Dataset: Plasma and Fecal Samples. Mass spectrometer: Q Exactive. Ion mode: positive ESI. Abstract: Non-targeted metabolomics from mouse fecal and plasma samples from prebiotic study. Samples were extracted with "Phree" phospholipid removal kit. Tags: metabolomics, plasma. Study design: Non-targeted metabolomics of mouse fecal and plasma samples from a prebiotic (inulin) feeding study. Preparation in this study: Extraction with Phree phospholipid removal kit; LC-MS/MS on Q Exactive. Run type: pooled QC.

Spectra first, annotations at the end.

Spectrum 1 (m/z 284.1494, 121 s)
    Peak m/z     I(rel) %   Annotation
    266.1388          100 C14H20NO4+ (loss of H2O)
    105.0703           29      C8H9+
    134.0966           23    C9H12N+
    248.1282           13 C14H18NO3+ (loss of 2 H2O)
    284.1494           11 C14H22NO5+ precursor
    200.1071            9 C13H14NO+ (loss of CH8O4)
    249.0871            5
    110.0717            4
    267.1703            3
    122.0967            3
    203.0818            2
    156.0770            2
Spectrum 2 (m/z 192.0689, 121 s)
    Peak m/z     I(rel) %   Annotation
    144.0656          100 C6H10NO3+ (loss of CH4S)
    104.0532          100 C4H10NS+ (loss of C3H4O3)
     98.0605           64 C5H8NO+ (loss of C2H6O2S)
    150.0583           54 C5H12NO2S+ (loss of C2H2O)
    133.0319           36 C5H9O2S+ (loss of C2H5NO)
    146.0634           23 C6H12NOS+ (loss of CH2O2)
    102.0554            8 C4H8NO2+ (loss of C3H6OS)
    192.0654            7
    146.0960            3
    174.0575            3
    148.1121            2
    105.0703            2
    128.1073            2
Spectrum 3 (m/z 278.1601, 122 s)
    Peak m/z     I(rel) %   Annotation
    260.1490          100 C12H22NO5+ (loss of H2O)
    242.1385           52 C12H20NO4+ (loss of 2 H2O)
    278.1598           40 C12H24NO6+ precursor
    204.0866           19 C8H14NO5+ (loss of C4H10O)
    111.0443            9    C6H7O2+
    133.0496            8    C5H9O4+
    166.1226            7  C10H16NO+
    186.0760            7
     81.0341            5     C5H5O+
     96.0448            4
    172.0604            3
    128.0707            3
    140.1069            3
    198.1489            2
    100.1125            2
    171.0526            2
Spectrum 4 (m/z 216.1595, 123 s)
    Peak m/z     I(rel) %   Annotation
    216.1595          100 C11H22NO3+ precursor
    198.1486           17 C11H20NO2+ (loss of H2O)
    160.0968           13 C7H14NO3+ (loss of C4H8)
    128.0708           11 C6H10NO2+ (loss of C5H12O)
     88.1126            5    C5H14N+
    100.1125            5    C6H14N+
    142.0862            4 C7H12NO2+ (loss of C4H10O)
    124.0759            3
    142.1227            3 C8H16NO+ (loss of C3H6O2)
    110.0605            3    C6H8NO+
    198.1130            2
    111.0444            2    C6H7O2+
    156.1383            2 C9H18NO+ (loss of C2H4O2)
    158.1175            2 C8H16NO2+ (loss of C3H6O)
     99.0445            2    C5H7O2+
     86.0606            2    C4H8NO+
    146.0812            2 C6H12NO3+ (loss of C5H10)
     96.0813            2    C6H10N+
    129.0547            2 C6H9O3+ (loss of C5H13N)
     84.0449            2    C4H6NO+
     84.0813            1    C5H10N+
    114.0553            1   C5H8NO2+
Spectrum 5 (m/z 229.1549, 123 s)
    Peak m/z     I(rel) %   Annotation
    116.0708          100  C5H10NO2+
     86.0969           53    C5H12N+
    229.1546           14 C11H21N2O3+ precursor
Spectrum 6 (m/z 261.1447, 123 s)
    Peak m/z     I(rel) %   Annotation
     86.0970          100    C5H12N+
    132.1020           66  C6H14NO2+
     84.0450           31    C4H6NO+
    198.1125           19 C10H16NO3+ (loss of CH5NO2)
    261.1449           17 C11H21N2O5+ precursor
    130.0500           16   C5H8NO3+
    244.1179           15 C11H18NO5+ (loss of NH3)
    170.1176            5 C9H16NO2+ (loss of C2H5NO3)
Spectrum 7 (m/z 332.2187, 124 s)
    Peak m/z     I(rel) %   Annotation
     86.0970          100    C5H12N+
    199.1805           31 C11H23N2O+
    185.1649           30 C10H21N2O+
    213.1598           13 C11H21N2O2+
    227.1754           10 C12H23N2O2+
    132.1021            7  C6H14NO2+
    203.1389            6 C9H19N2O3+
    201.0868            6 C8H13N2O4+
    157.1337            4
    314.2073            4
    219.1336            4
    201.1234            3
    202.0865            3
    173.0923            3
     84.0814            3
    102.0554            3
     84.0449            2
    187.1080            2
    215.1379            2
Spectrum 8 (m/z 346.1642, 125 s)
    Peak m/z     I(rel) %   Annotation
    346.1657          100 C19H24NO5+ precursor
    285.1357           26 C17H19NO3+•
    246.1124           12 C14H16NO3+
    186.0915            7  C12H12NO+
    284.1280            5 C17H18NO3+ (loss of C2H6O2)
    101.0602            5    C5H9O2+
    118.0864            4  C5H12NO2+
    185.0834            4 C12H11NO+•
    116.0709            4  C5H10NO2+
    183.1125            3
     86.0970            3    C5H12N+
    201.1228            3
    285.0999            3 C16H15NO4+•
     84.0813            2    C5H10N+
    286.1433            2 C17H20NO3+ (loss of C2H4O2)
    171.1487            2
    249.0859            1
     84.0451            1    C4H6NO+
    225.0762            1  C11H13O5+
    328.1895            1
    102.0554            1
     83.0498            1
Spectrum 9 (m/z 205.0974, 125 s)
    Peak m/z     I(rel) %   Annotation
    188.0704          100 C11H10NO2+ (loss of NH3)
    146.0599           73 C9H8NO+ (loss of C2H5NO)
    144.0808           12 C10H10N+ (loss of CH3NO2)
    118.0653            9 C8H8N+ (loss of C3H5NO2)
    159.0915            8 C10H11N2+ (loss of CH2O2)
    170.0599            4 C11H8NO+ (loss of H2O + NH3)
    132.0807            4 C9H10N+ (loss of C2H3NO2)
Spectrum 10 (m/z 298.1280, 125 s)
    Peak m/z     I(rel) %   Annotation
    280.1179          100 C14H18NO5+ (loss of H2O)
    105.0703           71      C8H9+
    262.1074           55 C14H16NO4+ (loss of 2 H2O)
    298.1277           43 C14H20NO6+ precursor
    116.0709            7  C5H10NO2+
     84.0813            4    C5H10N+
    141.1024            4
     97.0288            3
    169.0973            3
    110.0718            3
    254.0612            3
    164.1070            3
    134.0968            3
    130.0866            2
    252.1714            2
    174.0912            2
    146.0964            2
    120.0808            2
     86.0970            2
Spectrum 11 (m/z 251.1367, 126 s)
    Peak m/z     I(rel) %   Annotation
    251.1369          100 C11H20N2NaO3+ precursor
    138.0527           43 C5H9NNaO2+
    154.0840           29 C6H13NNaO2+ (loss of C5H7NO)
    205.1339            5
    137.0461            3
     86.0971            2    C5H12N+
    163.0390            2
    233.1579            2
     84.0814            1
     80.0502            1
    146.0602            1
Spectrum 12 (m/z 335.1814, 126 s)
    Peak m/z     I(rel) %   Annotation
    176.0919          100  C7H14NO4+
    130.0865           90  C6H12NO2+
    335.1802           73 C14H27N2O7+ precursor
    158.0813           54  C7H12NO3+
    100.0762           42   C5H10NO+
    259.1653           32 C12H23N2O4+ (loss of C2H4O3)
    271.1653           28 C13H23N2O4+ (loss of CH2O2 + H2O)
    317.1713           26 C14H25N2O6+ (loss of H2O)
    281.1499           24 C14H21N2O4+ (loss of 3 H2O)
    289.1760           18 C13H25N2O5+ (loss of CH2O2)
     86.0970           17    C5H12N+
    132.1021           17  C6H14NO2+
    112.0762           13   C6H10NO+
    289.1192           12
    128.0709           10  C6H10NO2+
     82.0657           10     C5H8N+
    146.0812           10  C6H12NO3+
     84.0815            7    C5H10N+
    116.0709            7  C5H10NO2+
    122.0605            7    C7H8NO+
    130.0499            7   C5H8NO3+
    215.1387            7 C10H19N2O3+

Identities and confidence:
1 (284.1494): C14H22NO5+; most likely C14H21NO5 as [M+H]+. No structure assigned.
2 (192.0689): Neutral formula C7H13NO3S ([M+H]+); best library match N-acetyl-dl-methionine, SMILES CSCCC(NC(C)=O)C(=O)O. Alternative with the same formula: CCCC(=O)NC(CS)C(=O)O. (Organic acids and derivatives > Carboxylic acids and derivatives)
3 (278.1601): Ion formula probably C12H24NO6+. Confidence 0.83.
4 (216.1595): C11H22NO3+; most likely C11H21NO3 as [M+H]+. No structure assigned.
5 (229.1549): C11H21N2O3+; most likely C11H20N2O3 as [M+H]+. No structure assigned. Likely class: Carboxylic acids and derivatives. Confidence 0.99.
Possible structures for C11H20N2O3 [M+H]+ (probability): H-Ile-Pro-OH, CCC(C)C(N)C(=O)N1CCCC1C(=O)O (0.29); Leucylproline, CC(C)CC(N)C(=O)N1CCCC1C(=O)O (0.17); none of these (0.54)
6 (261.1447): Putatively gamma-Glutamylleucine (C11H20N2O5, [M+H]+): CC(C)CC(NC(=O)CCC(N)C(=O)O)C(=O)O Isomers are not excluded. Compound class: Organic acids and derivatives > Carboxylic acids and derivatives.
7 (332.2187): C15H30N3O5+; most likely C15H29N3O5 as [M+H]+. No structure assigned. Likely class: Polypeptides.
Possible structures for C15H29N3O5 [M+H]+ (probability): Leu-Val-Thr, CC(C)CC(N)C(=O)NC(C(=O)NC(C(=O)O)C(C)O)C(C)C (0.09); Val-Leu-Thr, CC(C)CC(NC(=O)C(N)C(C)C)C(=O)NC(C(=O)O)C(C)O (0.05); Ile-Val-Thr, CCC(C)C(N)C(=O)NC(C(=O)NC(C(=O)O)C(C)O)C(C)C (0.04); none of these (0.82)
8 (346.1642): Ion formula probably C19H24NO5+. Confidence 0.53.
9 (205.0974): Putatively Tryptophan (C11H12N2O2, [M+H]+): c1[nH]c2ccccc2c1CC(N)C(=O)O The spectrum does not separate it from O=C(O)CNCc1c[nH]c2ccccc12. Belongs to Organoheterocyclic compounds / Indoles and derivatives.
10 (298.1280): C14H20NO6+; most likely C14H19NO6 as [M+H]+. No structure assigned. Likely class: Organooxygen compounds.
Possible structures for C14H19NO6 [M+H]+ (probability): O=C(NCCc1ccccc1)C1OC(O)C(O)C(O)C1O (in silico) (0.17); Phenethylamine glucuronide, O=C(O)C1OC(NCCc2ccccc2)C(O)C(O)C1O (0.05); O=CC(O)C(O)C(O)C(O)C(=O)NCCc1ccccc1 (in silico) (0.04); none of these (0.74)
11 (251.1367): C11H20N2NaO3+; most likely C11H20N2O3 as [M+Na]+. No structure assigned. Likely class: Carboxylic acids and derivatives.
Possible structures for C11H20N2O3 [M+Na]+ (probability): Leucylproline, CC(C)CC(N)C(=O)N1CCCC1C(=O)O (0.14); H-Ile-Pro-OH, CCC(C)C(N)C(=O)N1CCCC1C(=O)O (0.08); Pro-ile, CCC(C)C(NC(=O)C1CCCN1)C(=O)O (0.06); none of these (0.72)
12 (335.1814): C14H27N2O7+; most likely C14H26N2O7 as [M+H]+. No structure assigned. Likely class: Carboxylic acids and derivatives. Confidence 0.98.
